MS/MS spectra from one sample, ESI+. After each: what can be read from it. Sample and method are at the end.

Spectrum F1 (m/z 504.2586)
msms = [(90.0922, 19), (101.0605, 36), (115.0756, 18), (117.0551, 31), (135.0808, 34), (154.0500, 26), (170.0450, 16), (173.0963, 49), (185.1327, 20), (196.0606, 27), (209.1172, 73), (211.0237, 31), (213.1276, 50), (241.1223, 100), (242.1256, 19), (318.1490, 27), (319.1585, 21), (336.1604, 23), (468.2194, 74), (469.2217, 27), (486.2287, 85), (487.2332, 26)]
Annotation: C27H38NO8+; most likely C27H37NO8 as [M+H]+. No structure assigned. It comes off at 9.5 min.
Annotated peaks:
486.2287 C27H34O8+•
241.1223 C16H17O2+
213.1276 C15H17O+
211.0237 C9H7O6+
209.1172 C12H17O3+
196.0606 C9H10NO4+
185.1327 C14H17+
173.0963 C12H13O+
170.0450 C7H8NO4+
154.0500 C7H8NO3+
117.0551 C5H9O3+
115.0756 C6H11O2+
101.0605 C5H9O2+
90.0922 C4H12NO+

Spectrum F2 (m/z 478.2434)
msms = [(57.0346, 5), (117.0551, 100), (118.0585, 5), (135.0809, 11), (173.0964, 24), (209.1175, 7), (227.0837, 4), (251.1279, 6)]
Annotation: C25H36NO8+; most likely C25H32O8 as [M+NH4]+. No structure assigned. Class: Benzene and substituted derivatives. It comes off at 9.6 min.
Annotated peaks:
251.1279 C14H19O4+
209.1175 C12H17O3+
173.0964 C12H13O+
117.0551 C5H9O3+
57.0346 C3H5O+
Chance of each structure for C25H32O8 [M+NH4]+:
CC(=O)OCC(O)COc1ccc(C(C)(C)c2ccc(OCC(O)COC(C)=O)cc2)cc1 48%
CC(=O)OCC(O)COc1ccc(C(C)(C)c2ccc(OCC(CO)OC(C)=O)cc2)cc1 11%
other 41%

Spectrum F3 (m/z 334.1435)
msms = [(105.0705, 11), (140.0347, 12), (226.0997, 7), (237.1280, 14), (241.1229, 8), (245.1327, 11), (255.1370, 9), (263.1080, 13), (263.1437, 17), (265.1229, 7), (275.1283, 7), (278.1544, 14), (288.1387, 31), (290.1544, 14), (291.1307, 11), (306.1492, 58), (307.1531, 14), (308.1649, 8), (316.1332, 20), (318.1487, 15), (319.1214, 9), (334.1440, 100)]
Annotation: The ion is C21H20NO3+. It comes off at 9.6 min.
Annotated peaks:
334.1440 precursor
319.1214 C20H17NO3+•
316.1332 C21H18NO2+
306.1492 C20H20NO2+
290.1544 C20H20NO+
288.1387 C20H18NO+
278.1544 C19H20NO+
265.1229 C18H17O2+
263.1437 C19H19O+
263.1080 C18H15O2+
245.1327 C19H17+
241.1229 C16H17O2+
237.1280 C17H17O+
226.0997 C15H14O2+•
140.0347 C6H6NO3+
105.0705 C8H9+

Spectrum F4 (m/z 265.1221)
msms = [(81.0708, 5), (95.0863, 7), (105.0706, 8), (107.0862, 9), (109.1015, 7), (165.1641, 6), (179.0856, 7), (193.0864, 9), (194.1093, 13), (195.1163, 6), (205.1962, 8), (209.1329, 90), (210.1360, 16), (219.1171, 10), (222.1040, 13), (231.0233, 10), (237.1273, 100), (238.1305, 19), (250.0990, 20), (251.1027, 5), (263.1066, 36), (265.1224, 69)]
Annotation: The ion is C18H17O2+. It comes off at 9.6 min.
Annotated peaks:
265.1224 precursor
250.0990 C17H14O2+•
237.1273 C17H17O+
222.1040 C16H14O+•
219.1171 C17H15+
209.1329 C16H17+
194.1093 C15H14+•
179.0856 C14H11+
107.0862 C8H11+
105.0706 C8H9+
95.0863 C7H11+
81.0708 C6H9+

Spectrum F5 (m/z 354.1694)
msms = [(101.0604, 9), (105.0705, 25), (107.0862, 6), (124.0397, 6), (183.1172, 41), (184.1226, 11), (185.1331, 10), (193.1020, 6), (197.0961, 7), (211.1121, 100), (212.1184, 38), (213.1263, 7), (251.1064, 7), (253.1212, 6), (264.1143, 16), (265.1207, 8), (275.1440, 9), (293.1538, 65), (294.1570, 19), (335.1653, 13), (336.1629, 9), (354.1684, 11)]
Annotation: The ion is C21H24NO4+. Possibly formed in the source. It comes off at 9.6 min.
Annotated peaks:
354.1684 precursor
293.1538 C20H21O2+
275.1440 C20H19O+
264.1143 C18H16O2+•
251.1064 C17H15O2+
211.1121 C15H15O+
197.0961 C14H13O+
193.1020 C15H13+
185.1331 C14H17+
183.1172 C14H15+
124.0397 C6H6NO2+
107.0862 C8H11+
105.0705 C8H9+
101.0604 C5H9O2+

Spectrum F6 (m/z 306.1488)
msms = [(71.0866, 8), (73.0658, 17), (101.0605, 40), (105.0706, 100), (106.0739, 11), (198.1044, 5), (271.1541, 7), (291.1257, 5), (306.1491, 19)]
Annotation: Tentative composition C20H20NO2+. It comes off at 9.6 min.
Annotated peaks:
306.1491 precursor
105.0706 C8H9+
101.0605 C5H9O2+
73.0658 C4H9O+
71.0866 C5H11+

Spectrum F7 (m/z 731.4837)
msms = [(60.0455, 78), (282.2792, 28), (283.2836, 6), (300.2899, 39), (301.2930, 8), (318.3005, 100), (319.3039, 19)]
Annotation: Unassigned. It comes off at 9.6 min.

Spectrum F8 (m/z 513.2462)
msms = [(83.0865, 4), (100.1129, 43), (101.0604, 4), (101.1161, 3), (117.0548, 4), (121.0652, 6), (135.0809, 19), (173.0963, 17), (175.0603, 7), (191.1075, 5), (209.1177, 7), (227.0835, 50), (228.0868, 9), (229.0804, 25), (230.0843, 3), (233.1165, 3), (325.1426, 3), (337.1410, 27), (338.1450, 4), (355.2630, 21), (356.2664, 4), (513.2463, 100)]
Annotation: C27H38NaO8+; most likely C27H38O8 as [M+Na]+. No structure assigned. This ion alone may not settle the call. It comes off at 9.6 min.
Annotated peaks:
513.2463 precursor
337.1410 C19H22NaO4+
325.1426 C18H22NaO4+
233.1165 C12H18NaO3+
209.1177 C12H17O3+
191.1075 C12H15O2+
175.0603 C7H11O5+
173.0963 C12H13O+
117.0548 C5H9O3+
101.0604 C5H9O2+
83.0865 C6H11+

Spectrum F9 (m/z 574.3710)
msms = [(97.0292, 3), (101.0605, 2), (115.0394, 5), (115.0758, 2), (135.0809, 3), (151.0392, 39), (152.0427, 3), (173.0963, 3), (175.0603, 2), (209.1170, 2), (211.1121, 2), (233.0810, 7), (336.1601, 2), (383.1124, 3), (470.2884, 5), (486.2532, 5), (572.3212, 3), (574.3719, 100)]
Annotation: C31H53NNaO7+; most likely C31H53NO7 as [M+Na]+. No structure assigned. This ion alone may not settle the call. It comes off at 9.7 min.
Annotated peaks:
574.3719 precursor
470.2884 C26H41NNaO5+
233.0810 C13H13O4+
211.1121 C15H15O+
209.1170 C12H17O3+
175.0603 C7H11O5+
173.0963 C12H13O+
151.0392 C8H7O3+
115.0758 C6H11O2+
115.0394 C5H7O3+
101.0605 C5H9O2+
97.0292 C5H5O2+

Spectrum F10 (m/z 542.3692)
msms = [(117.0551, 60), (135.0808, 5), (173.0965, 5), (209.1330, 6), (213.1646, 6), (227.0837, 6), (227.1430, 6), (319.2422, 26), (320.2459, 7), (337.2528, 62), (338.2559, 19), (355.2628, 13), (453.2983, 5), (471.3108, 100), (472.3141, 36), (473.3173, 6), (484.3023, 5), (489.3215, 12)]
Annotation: C29H52NO8+; most likely C29H48O8 as [M+NH4]+. No structure assigned. Class: Steroids and steroid derivatives. It comes off at 9.7 min.
Annotated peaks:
489.3215 C29H45O6+
471.3108 C29H43O5+
227.1430 C16H19O+
213.1646 C16H21+
209.1330 C16H17+
173.0965 C12H13O+
117.0551 C5H9O3+

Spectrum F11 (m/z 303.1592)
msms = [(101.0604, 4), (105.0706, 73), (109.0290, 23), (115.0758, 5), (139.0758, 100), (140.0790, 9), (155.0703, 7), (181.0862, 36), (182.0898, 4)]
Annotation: Tentative composition C18H23O4+. It comes off at 9.7 min.
Annotated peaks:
181.0862 C10H13O3+
155.0703 C8H11O3+
139.0758 C8H11O2+
115.0758 C6H11O2+
109.0290 C6H5O2+
105.0706 C8H9+
101.0604 C5H9O2+

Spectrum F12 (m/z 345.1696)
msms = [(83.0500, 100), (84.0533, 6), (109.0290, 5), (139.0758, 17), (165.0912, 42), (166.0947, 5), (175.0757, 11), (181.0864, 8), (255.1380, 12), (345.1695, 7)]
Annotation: The ion is C20H25O5+. It comes off at 9.7 min.
Annotated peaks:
345.1695 precursor
255.1380 C17H19O2+
181.0864 C10H13O3+
175.0757 C11H11O2+
165.0912 C10H13O2+
139.0758 C8H11O2+
109.0290 C6H5O2+
83.0500 C5H7O+

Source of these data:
Source: Fusarium fujikuroi
Mass spectrometer: Q Exactive
Run details: medium: low-nitrogen ICI medium (6 mM NH4NO3); material: culture extract; treatment: conditioned medium of R. solanacearum GMI1000 (ralsolamycin producer)
Title: Fusarium
Tags: Co-Culture 10% ICI 100% ICI
